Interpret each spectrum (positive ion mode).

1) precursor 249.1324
249.131 | 0.250 precursor
217.107 | 0.448 C10H17O5+ (loss of CH4O)
199.096 | 0.053 C10H15O4+ (loss of CH6O2)
187.096 | 0.469 C9H15O4+ (loss of C2H6O2)
179.052 | 0.115
173.081 | 0.338 C8H13O4+ (loss of C3H8O2)
161.081 | 0.530 C7H13O4+ (loss of C4H8O2)
155.070 | 0.466 C8H11O3+ (loss of C3H10O3)
143.070 | 0.435 C7H11O3+
129.055 | 0.612 C6H9O3+
124.125 | 0.060
123.117 | 0.443 C9H15+
115.075 | 0.750 C6H11O2+
111.044 | 1.000 C6H7O2+
109.101 | 0.056 C8H13+
97.065 | 0.125 C6H9O+
83.049 | 0.195 C5H7O+
81.070 | 0.179 C6H9+
Annotation?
Ion C11H21O6+, likely [M+H]+ of C11H20O6; structure open. RT = 289 s.
Ranked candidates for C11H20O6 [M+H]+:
6-O-[2-(2-hydroxyethoxy)ethyl] 1-O-methyl hexanedioate, COC(=O)CCCCC(=O)OCCOCCO (in silico) (13%)
O=C(O)CCCCCC(=O)OCCOCCO (in silico) (4%)
something else (83%)

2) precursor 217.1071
217.106 | 0.681 precursor
199.096 | 0.109 C10H15O4+ (loss of H2O)
173.081 | 0.833 C8H13O4+ (loss of C2H4O)
171.117 | 0.071
157.101 | 0.064
155.070 | 1.000 C8H11O3+ (loss of C2H6O2)
143.086 | 0.031
129.055 | 0.234 C6H9O3+ (loss of C4H8O2)
127.075 | 0.052 C7H11O2+ (loss of C3H6O3)
113.060 | 0.028
111.081 | 0.026
111.044 | 0.547 C6H7O2+
101.060 | 0.149 C5H9O2+
89.060 | 0.104 C4H9O2+
89.023 | 0.029
85.065 | 0.037
83.086 | 0.025
83.049 | 0.153 C5H7O+
Which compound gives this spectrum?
Ion formula C10H17O5+; adduct and structure open. May be an in-source fragment. RT = 290 s

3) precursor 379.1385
379.138 | 1.000 precursor
361.167 | 0.243
361.129 | 0.333 C19H21O7+ (loss of H2O)
343.155 | 0.163
343.118 | 0.153 C19H19O6+ (loss of 2 H2O)
333.134 | 0.252 C18H21O6+ (loss of CH2O2)
315.159 | 0.237
315.123 | 0.293 C18H19O5+ (loss of CH2O2 + H2O)
301.108 | 0.178 C17H17O5+ (loss of C2H6O3)
287.129 | 0.189
273.112 | 0.165 C16H17O4+
269.118 | 0.187 C17H17O3+
241.123 | 0.184 C16H17O2+
227.107 | 0.184 C15H15O2+
177.112 | 0.217 C8H17O4+
133.086 | 0.565 C6H13O3+
89.060 | 0.969 C4H9O2+
80.055 | 0.156
Identity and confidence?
Ion formula C19H23O8+; adduct and structure open. RT = 300 s

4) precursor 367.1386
367.139 | 1.000 precursor
349.167 | 0.329
349.129 | 0.492 C18H21O7+ (loss of H2O)
331.154 | 0.302
331.117 | 0.396 C18H19O6+ (loss of 2 H2O)
321.134 | 0.375 C17H21O6+ (loss of CH2O2)
303.159 | 0.275
303.123 | 0.532 C17H19O5+ (loss of CH2O2 + H2O)
289.107 | 0.338 C16H17O5+ (loss of C2H6O3)
285.148 | 0.298
275.128 | 0.335 C16H19O4+ (loss of C2H4O4)
261.112 | 0.298 C15H17O4+
257.117 | 0.366 C16H17O3+
243.102 | 0.401 C15H15O3+
229.122 | 0.389 C15H17O2+
215.107 | 0.375 C14H15O2+
201.091 | 0.303 C13H13O2+
173.096 | 0.303 C12H13O+
Identity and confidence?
Ion formula C18H23O8+; adduct and structure open. RT = 301 s

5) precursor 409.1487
409.149 | 1.000 precursor
391.136 | 0.304
377.124 | 0.163
373.166 | 0.176
373.128 | 0.236 C20H21O7+ (loss of 2 H2O)
363.145 | 0.215
349.131 | 0.149
345.134 | 0.333 C19H21O6+ (loss of CH2O2 + H2O)
331.119 | 0.244 C18H19O6+ (loss of C2H6O3)
327.123 | 0.201 C19H19O5+ (loss of CH6O4)
317.139 | 0.151 C18H21O5+ (loss of C2H4O4)
313.107 | 0.182 C18H17O5+ (loss of C2H8O4)
303.123 | 0.178 C17H19O5+
299.128 | 0.198 C18H19O4+
285.148 | 0.156 C18H21O3+
285.113 | 0.239 C17H17O4+
257.118 | 0.205 C16H17O3+
215.107 | 0.167 C14H15O2+
Best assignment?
Ion C20H25O9+, likely [M+H]+ of C20H24O9; structure open. RT = 302 s

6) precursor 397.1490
397.147 | 1.000 precursor
379.140 | 0.728 C19H23O8+ (loss of H2O)
361.126 | 0.670
351.142 | 0.518
333.133 | 0.636 C18H21O6+ (loss of CH2O2 + H2O)
319.118 | 0.723 C17H19O6+ (loss of C2H6O3)
315.159 | 0.468
315.123 | 0.507 C18H19O5+ (loss of CH6O4)
301.107 | 0.660 C17H17O5+ (loss of C2H8O4)
291.123 | 0.501 C16H19O5+
287.128 | 0.506 C17H19O4+
273.112 | 0.736 C16H17O4+
259.096 | 0.489 C15H15O4+
255.101 | 0.507 C16H15O3+
245.117 | 0.465 C15H17O3+
231.102 | 0.575 C14H15O3+
227.107 | 0.503 C15H15O2+
213.092 | 0.469 C14H13O2+
Annotation?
Ion formula C19H25O9+; adduct and structure open. RT = 305 s

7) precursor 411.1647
393.158 | 0.807
375.144 | 0.788 C20H23O7+ (loss of 2 H2O)
361.129 | 0.582 C19H21O7+ (loss of CH6O2)
347.149 | 0.763 C19H23O6+ (loss of CH2O2 + H2O)
333.134 | 0.793 C18H21O6+ (loss of C2H6O3)
329.139 | 0.643 C19H21O5+ (loss of CH6O4)
319.118 | 0.536 C17H19O6+ (loss of C3H8O3)
315.123 | 1.000 C18H19O5+ (loss of C2H8O4)
301.143 | 0.742 C18H21O4+
287.128 | 0.852 C17H19O4+
273.112 | 0.844 C16H17O4+
269.117 | 0.822 C17H17O3+
255.102 | 0.535
245.117 | 0.544 C15H17O3+
241.122 | 0.565 C16H17O2+
227.108 | 0.688 C15H15O2+
215.107 | 0.585 C14H15O2+
213.091 | 0.584 C14H13O2+
What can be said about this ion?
Ion C20H27O9+, likely [M+H]+ of C20H26O9; structure open. RT = 314 s

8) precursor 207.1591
207.158 | 0.011 precursor
161.097 | 0.016
151.097 | 0.083 C6H15O4+ (*OCCOCCOCCO)
147.080 | 0.012
145.122 | 0.032
133.086 | 0.114 C6H13O3+ (*CCOCCOCCO)
119.086 | 0.012
107.070 | 0.048 C4H11O3+ (*OCCOCCO)
101.096 | 0.125 C6H13O+ (*CCOCCCC)
89.060 | 1.000 C4H9O2+ (*CCOCCO)
83.086 | 0.051 C6H11+
Best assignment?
Triethylene glycol monobutyl ether, CCCCOCCOCCOCCO; C10H22O4, [M+H]+. No standard was run. Class: Organooxygen compounds. RT = 320 s.
Ranked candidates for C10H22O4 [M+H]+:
Triethylene glycol monobutyl ether, CCCCOCCOCCOCCO (98%)
something else (2%)

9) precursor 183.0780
183.078 | 0.018 precursor
155.047 | 0.117 C4H12O4P+ (loss of C2H4)
127.015 | 0.363 C2H8O4P+ (loss of C4H8)
116.995 | 0.020
98.984 | 1.000 H4O4P+ (loss of C6H12)
Best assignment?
Triethyl phosphate, CCOP(=O)(OCC)OCC; C6H15O4P, [M+H]+. No standard was run. Class: Organic phosphoric acids and derivatives. RT = 323 s.
Ranked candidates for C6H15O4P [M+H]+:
Triethyl phosphate, CCOP(=O)(OCC)OCC (98%)
something else (2%)

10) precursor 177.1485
177.149 | 0.056 precursor
159.117 | 0.042
159.081 | 0.105
149.096 | 0.075
149.060 | 0.073
149.023 | 0.073
135.081 | 0.047
134.996 | 0.050
133.052 | 0.044
131.085 | 0.105
121.101 | 0.041
117.091 | 0.041 C6H13O2+ (loss of C3H8O)
107.086 | 0.041 C8H11+ (loss of CH10O3)
101.096 | 1.000 C6H13O+ (loss of C3H8O2)
100.076 | 0.053
93.070 | 0.040 C7H9+ (loss of C2H12O3)
83.086 | 0.050 C6H11+ (loss of C3H10O3)
77.060 | 0.044 C3H9O2+
Which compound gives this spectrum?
Ion C9H21O3+, likely [M+H]+ of C9H20O3; structure open. RT = 334 s.
Ranked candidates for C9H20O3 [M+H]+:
1-(1-propoxypropan-2-yloxy)propan-2-ol, CCCOCC(C)OCC(C)O (13%)
something else (87%)

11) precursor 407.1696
407.171 | 1.000 precursor
389.160 | 0.444 C21H25O7+ (loss of H2O)
375.150 | 0.147
371.147 | 0.207
361.165 | 0.194 C20H25O6+ (loss of CH2O2)
343.154 | 0.286 C20H23O5+ (loss of CH2O2 + H2O)
329.139 | 0.259 C19H21O5+ (loss of C2H6O3)
325.144 | 0.204 C20H21O4+ (loss of CH6O4)
315.160 | 0.175 C19H23O4+ (loss of C2H4O4)
311.128 | 0.164 C19H19O4+ (loss of C2H8O4)
301.144 | 0.188 C18H21O4+
297.149 | 0.195 C19H21O3+
287.128 | 0.158 C17H19O4+
283.133 | 0.261 C18H19O3+
269.118 | 0.179 C17H17O3+
255.138 | 0.188 C17H19O2+
241.122 | 0.205 C16H17O2+
227.107 | 0.148 C15H15O2+
Best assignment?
Ion C21H27O8+, likely [M+H]+ of C21H26O8; structure open. RT = 347 s

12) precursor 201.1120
201.111 | 0.015 precursor
187.096 | 0.022
183.102 | 0.079 C10H15O3+ (loss of H2O)
169.086 | 0.046 C9H13O3+ (loss of CH4O)
155.106 | 0.011
151.075 | 1.000 C9H11O2+ (loss of CH6O2)
147.065 | 0.031
141.091 | 0.047 C8H13O2+ (loss of C2H4O2)
133.065 | 0.063 C9H9O+ (loss of CH8O3)
129.055 | 0.046 C6H9O3+ (loss of C4H8O)
123.080 | 0.957 C8H11O+ (loss of C2H6O3)
111.044 | 0.037
107.086 | 0.013
105.070 | 0.209 C8H9+ (loss of C2H8O4)
101.060 | 0.029
95.086 | 0.189 C7H11+
81.070 | 0.080 C6H9+
79.054 | 0.061 C6H7+
Identity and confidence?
Ion formula C10H17O4+; adduct and structure open. RT = 349 s

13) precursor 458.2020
423.166 | 1.000 C21H27O9+ (loss of H2O + NH3)
417.149 | 0.362
409.153 | 0.407
405.151 | 0.664
395.172 | 0.423
391.139 | 0.489 C20H23O8+ (loss of CH9NO2)
377.160 | 0.540 C20H25O7+ (loss of CH7NO3)
373.128 | 0.373 C20H21O7+ (loss of CH11NO3)
363.144 | 0.699 C19H23O7+ (loss of C2H9NO3)
359.150 | 0.371 C20H23O6+ (loss of CH9NO4)
349.128 | 0.368 C18H21O7+
345.133 | 0.567 C19H21O6+
317.139 | 0.458 C18H21O5+
303.123 | 0.429
299.128 | 0.362 C18H19O4+
285.112 | 0.453
271.133 | 0.438
257.117 | 0.391
Identity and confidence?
Ion C21H32NO10+, likely [M+NH4]+ of C21H28O10; structure open. RT = 361 s

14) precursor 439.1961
389.164 | 0.792
361.124 | 0.714
343.154 | 1.000 C20H23O5+ (loss of C2H8O4)
343.119 | 0.749
329.138 | 0.863 C19H21O5+
325.143 | 0.768 C20H21O4+
315.159 | 0.892 C19H23O4+
315.122 | 0.821
301.144 | 0.827 C18H21O4+
297.149 | 0.727 C19H21O3+
283.130 | 0.717
269.117 | 0.862
255.138 | 0.735 C17H19O2+
255.101 | 0.692
241.122 | 0.746 C16H17O2+
227.108 | 0.811 C15H15O2+
213.127 | 0.705 C15H17O+
213.092 | 0.687 C14H13O2+
Annotation?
Ion formula C22H31O9+; adduct and structure open. This ion alone may not settle the call. RT = 390 s

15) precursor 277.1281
203.091 | 0.036 C9H15O5+ (loss of C3H6O2)
185.045 | 0.015
157.050 | 1.000 C7H9O4+
157.015 | 0.025
139.003 | 0.035
133.050 | 0.188 C5H9O4+
129.018 | 0.107 C5H5O4+
115.039 | 0.019 C5H7O3+
111.008 | 0.012
105.018 | 0.074 C3H5O4+
Identity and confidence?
C12H20O7, seen as [M+H]+. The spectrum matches Triethyl citrate, CCOC(=O)CC(O)(CC(=O)OCC)C(=O)OCC (MSI level 2). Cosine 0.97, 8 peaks. RT = 412 s

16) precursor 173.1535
173.154 | 0.208 precursor
150.014 | 0.453
145.101 | 0.032
132.004 | 0.063
122.019 | 0.297
117.091 | 1.000 C6H13O2+ (loss of C4H8)
115.112 | 0.132 C7H15O+ (loss of C3H6O)
113.096 | 0.040 C7H13O+ (loss of C3H8O)
100.112 | 0.039
100.076 | 0.058
99.081 | 0.053 C6H11O+ (loss of C4H10O)
99.003 | 0.053
97.101 | 0.042 C7H13+ (loss of C3H8O2)
95.086 | 0.064 C7H11+ (loss of C3H10O2)
85.065 | 0.032
81.070 | 0.042 C6H9+ (loss of C4H12O2)
77.060 | 0.024
75.044 | 0.033
Annotation?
Ion C10H21O2+, likely [M+H]+ of C10H20O2; structure open. RT = 414 s

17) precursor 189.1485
143.086 | 0.095
139.112 | 0.452 C9H15O+ (loss of CH6O2)
121.101 | 0.231 C9H13+ (loss of CH8O3)
119.086 | 0.088 C9H11+ (loss of CH10O3)
115.112 | 0.377 C7H15O+ (loss of C3H6O2)
115.075 | 1.000 C6H11O2+ (loss of C4H10O)
111.117 | 0.094 C8H15+ (loss of C2H6O3)
111.080 | 0.109 C7H11O+ (loss of C3H10O2)
109.101 | 0.087 C8H13+ (loss of C2H8O3)
99.044 | 0.105 C5H7O2+ (loss of C5H14O)
97.101 | 0.283 C7H13+ (loss of C3H8O3)
97.065 | 0.720 C6H9O+ (loss of C4H12O2)
95.086 | 0.135 C7H11+ (loss of C3H10O3)
93.070 | 0.226 C7H9+ (loss of C3H12O3)
83.086 | 0.123 C6H11+
81.070 | 0.218 C6H9+
79.054 | 0.133 C6H7+
75.044 | 0.731 C3H7O2+
Best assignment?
Ion C10H21O3+, likely [M+H]+ of C10H20O3; structure open. RT = 441 s.
Ranked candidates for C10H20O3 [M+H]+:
methyl (3r)-3-hydroxynonanoate, CCCCCCC(O)CC(=O)OC (15%)
something else (85%)

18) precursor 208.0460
167.013 | 0.016
162.007 | 0.019
143.997 | 0.169
125.986 | 0.051
122.009 | 0.100 C3H8NS2+ (loss of C4H6O2)
120.981 | 0.060
102.970 | 0.103
88.022 | 1.000 C3H6NS+
87.044 | 0.020
84.960 | 0.378
Which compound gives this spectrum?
Ion C7H14NO2S2+, likely [M+H]+ of C7H13NO2S2; structure open. RT = 452 s.
Ranked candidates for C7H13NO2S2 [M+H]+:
methyl 3-(dimethylcarbamothioylsulfanyl)propanoate, COC(=O)CCSC(=S)N(C)C (28%)
CC(CC(=O)O)SC(=S)N(C)C (in silico) (7%)
something else (65%)

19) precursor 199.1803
199.180 | 1.000 precursor
181.122 | 0.024
167.107 | 0.036
158.154 | 0.019
158.003 | 0.019
149.096 | 0.085
139.112 | 0.022
125.096 | 0.019
125.003 | 0.041
121.101 | 0.122 C9H13+ (loss of C2H10N2O)
117.102 | 0.062 C5H13N2O+ (loss of C6H10)
109.065 | 0.032
107.086 | 0.121 C8H11+ (loss of C3H12N2O)
105.070 | 0.028
100.076 | 0.808 C5H10NO+ (loss of C6H13N)
93.070 | 0.032
83.086 | 0.111 C6H11+
79.054 | 0.019
Which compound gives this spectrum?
Ion C11H23N2O+, likely [M+H]+ of C11H22N2O; structure open. RT = 453 s

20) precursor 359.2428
359.239 | 0.149
305.211 | 0.274 C19H29O3+ (loss of 3 H2O)
291.196 | 1.000 C18H27O3+ (loss of CH8O3)
273.185 | 0.314 C18H25O2+ (loss of CH10O4)
251.164 | 0.345
221.153 | 0.155
219.138 | 0.214
177.128 | 0.175 C12H17O+
159.117 | 0.183 C12H15+
149.096 | 0.157 C10H13O+
127.075 | 0.168 C7H11O2+
123.080 | 0.481 C8H11O+
121.101 | 0.187 C9H13+
119.086 | 0.144 C9H11+
109.065 | 0.367 C7H9O+
95.049 | 0.377 C6H7O+
93.070 | 0.160 C7H9+
81.070 | 0.192 C6H9+
Which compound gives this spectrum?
Ion C19H35O6+, likely [M+H]+ of C19H34O6; structure open. Class: Fatty Acyls. RT = 458 s

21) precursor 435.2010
435.204 | 1.000 precursor
417.190 | 0.448 C23H29O7+ (loss of H2O)
403.176 | 0.178 C22H27O7+ (loss of CH4O)
375.183 | 0.173
371.187 | 0.209 C22H27O5+ (loss of CH2O2 + H2O)
357.169 | 0.332 C21H25O5+ (loss of C2H6O3)
339.159 | 0.213 C21H23O4+ (loss of C2H8O4)
315.159 | 0.178 C19H23O4+
311.164 | 0.282 C20H23O3+
297.149 | 0.220 C19H21O3+
279.138 | 0.157
269.154 | 0.155 C18H21O2+
269.118 | 0.167 C17H17O3+
255.137 | 0.218 C17H19O2+
241.123 | 0.182 C16H17O2+
145.102 | 0.157 C11H13+
123.080 | 0.161 C8H11O+
109.065 | 0.164 C7H9O+
Annotation?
Ion C23H31O8+, likely [M+H]+ of C23H30O8; structure open. Class: Prenol lipids. RT = 469 s

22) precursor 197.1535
197.154 | 0.203 precursor
179.143 | 0.075 C12H19O+ (loss of H2O)
169.159 | 0.082 C11H21O+ (loss of CO)
169.122 | 0.110 C10H17O2+ (loss of C2H4)
161.132 | 0.112 C12H17+ (loss of 2 H2O)
155.143 | 0.914 C10H19O+ (loss of C2H2O)
151.148 | 0.114 C11H19+ (loss of CH2O2)
141.091 | 0.332 C8H13O2+ (loss of C4H8)
137.133 | 1.000 C10H17+ (loss of C2H4O2)
137.096 | 0.143 C9H13O+ (loss of C3H8O)
123.080 | 0.325 C8H11O+ (loss of C4H10O)
121.101 | 0.175 C9H13+ (loss of C3H8O2)
119.086 | 0.124 C9H11+ (loss of C3H10O2)
109.101 | 0.339 C8H13+ (loss of C4H8O2)
95.086 | 0.587 C7H11+
93.070 | 0.085 C7H9+
83.086 | 0.328 C6H11+
81.070 | 0.300 C6H9+
Which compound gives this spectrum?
Ion formula C12H21O2+; adduct and structure open. RT = 471 s

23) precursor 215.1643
215.165 | 0.021 precursor
197.154 | 0.557 C12H21O2+ (loss of H2O)
169.159 | 0.184 C11H21O+ (loss of CH2O2)
155.143 | 1.000 C10H19O+ (loss of C2H4O2)
151.148 | 0.072 C11H19+ (loss of CH2O2 + H2O)
141.091 | 0.152 C8H13O2+ (loss of C4H10O)
139.112 | 0.033
137.133 | 0.432 C10H17+ (loss of C2H6O3)
127.075 | 0.030
123.081 | 0.086
113.096 | 0.051 C7H13O+
111.081 | 0.017
109.101 | 0.046 C8H13+
97.101 | 0.023
97.065 | 0.022
95.086 | 0.164 C7H11+
83.086 | 0.094 C6H11+
81.070 | 0.078 C6H9+
Best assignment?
Ion C12H23O3+, likely [M+H]+ of C12H22O3; structure open. RT = 472 s

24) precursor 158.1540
158.154 | 1.000 precursor
116.107 | 0.025 C6H14NO+ (loss of C3H6)
102.091 | 0.118 C5H12NO+ (loss of C4H8)
100.076 | 0.011
97.101 | 0.005
88.076 | 0.268 C4H10NO+ (loss of C5H10)
86.060 | 0.007
81.070 | 0.009
What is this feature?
Ion C9H20NO+, likely [M+H]+ of C9H19NO; structure open. RT = 482 s.
Ranked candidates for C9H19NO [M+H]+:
Nonanamide, CCCCCCCCC(N)=O (30%)
something else (70%)

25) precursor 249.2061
231.138 | 0.088
217.087 | 0.050
203.144 | 0.068
203.107 | 0.046
189.128 | 0.074
189.091 | 0.109
175.112 | 0.065
173.154 | 0.516 C10H21O2+ (loss of C3H8O2)
161.096 | 0.075
149.096 | 0.068
149.060 | 0.181
133.101 | 0.052 C10H13+
119.086 | 0.048 C9H11+
117.091 | 0.613 C6H13O2+
115.112 | 1.000 C7H15O+
107.086 | 0.089 C8H11+
105.070 | 0.046 C8H9+
97.101 | 0.107 C7H13+
What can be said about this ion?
Ion C13H29O4+, likely [M+H]+ of C13H28O4; structure open. Class: Organooxygen compounds. RT = 484 s

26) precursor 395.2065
377.199 | 0.408
317.175 | 0.456 C19H25O4+ (loss of C2H6O3)
305.211 | 0.532 C19H29O3+ (loss of C2H2O4)
299.164 | 0.363 C19H23O3+ (loss of C2H8O4)
291.196 | 1.000 C18H27O3+
285.149 | 0.348 C18H21O3+
273.185 | 0.505 C18H25O2+
257.154 | 0.368 C17H21O2+
187.112 | 0.348 C13H15O+
171.117 | 0.448 C13H15+
157.102 | 0.360 C12H13+
145.102 | 0.344 C11H13+
123.080 | 0.488 C8H11O+
121.101 | 0.402 C9H13+
109.065 | 0.380 C7H9O+
107.086 | 0.368 C8H11+
93.070 | 0.361 C7H9+
81.070 | 0.360 C6H9+
Which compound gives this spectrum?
Ion C21H31O7+, likely [M+H]+ of C21H30O7; structure open. RT = 489 s

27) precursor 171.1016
157.086 | 0.053 C8H13O3+ (loss of CH2)
156.094 | 0.027
142.147 | 0.031
139.075 | 0.046 C8H11O2+ (loss of CH4O)
125.096 | 0.058 C8H13O+ (loss of CH2O2)
124.974 | 0.021
121.065 | 0.044 C8H9O+ (loss of CH6O2)
111.080 | 0.244 C7H11O+ (loss of C2H4O2)
111.044 | 0.033
106.963 | 0.037
100.112 | 0.155
97.065 | 0.058 C6H9O+ (loss of C3H6O2)
95.086 | 0.046 C7H11+ (loss of C2H4O3)
93.070 | 0.114 C7H9+ (loss of C2H6O3)
89.071 | 0.034
88.953 | 0.105
83.086 | 1.000 C6H11+ (loss of C3H4O3)
79.054 | 0.036
What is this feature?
Ion formula C9H15O3+; adduct and structure open. RT = 495 s

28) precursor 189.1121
189.112 | 0.277 precursor
175.097 | 0.028
171.101 | 0.015
161.096 | 0.016
157.086 | 0.247 C8H13O3+ (loss of CH4O)
143.107 | 0.097 C8H15O2+ (loss of CH2O2)
139.075 | 0.226 C8H11O2+ (loss of CH6O2)
129.091 | 0.062 C7H13O2+ (loss of C2H4O2)
125.096 | 0.024
121.065 | 0.036
111.080 | 0.621 C7H11O+ (loss of C2H6O3)
101.096 | 0.012
97.065 | 0.027
95.086 | 0.028
93.070 | 0.050 C7H9+ (loss of C2H8O4)
83.086 | 1.000 C6H11+
79.054 | 0.021
Best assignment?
Ion formula C9H17O4+; adduct and structure open. RT = 495 s

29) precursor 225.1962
225.196 | 0.055 precursor
208.170 | 0.065 C13H22NO+ (loss of NH3)
190.159 | 0.045 C13H20N+ (loss of H2O + NH3)
180.175 | 1.000 C12H22N+ (loss of CH3NO)
163.148 | 0.084 C12H19+ (loss of CH6N2O)
147.117 | 0.029
138.128 | 0.096 C9H16N+ (loss of C4H9NO)
124.112 | 0.133 C8H14N+
121.101 | 0.067 C9H13+
110.096 | 0.088 C7H12N+
107.086 | 0.078 C8H11+
96.081 | 0.056 C6H10N+
95.086 | 0.070 C7H11+
93.070 | 0.065 C7H9+
84.081 | 0.028
82.065 | 0.029
81.070 | 0.078 C6H9+
79.054 | 0.035
Identity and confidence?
Ion formula C13H25N2O+; adduct and structure open. RT = 496 s

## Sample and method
Source given for the study: environmental samples
MS platform: Q Exactive
Run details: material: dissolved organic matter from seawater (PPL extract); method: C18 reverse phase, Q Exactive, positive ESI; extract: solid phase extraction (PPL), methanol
Title: Lab ETNP 2017 and 2018
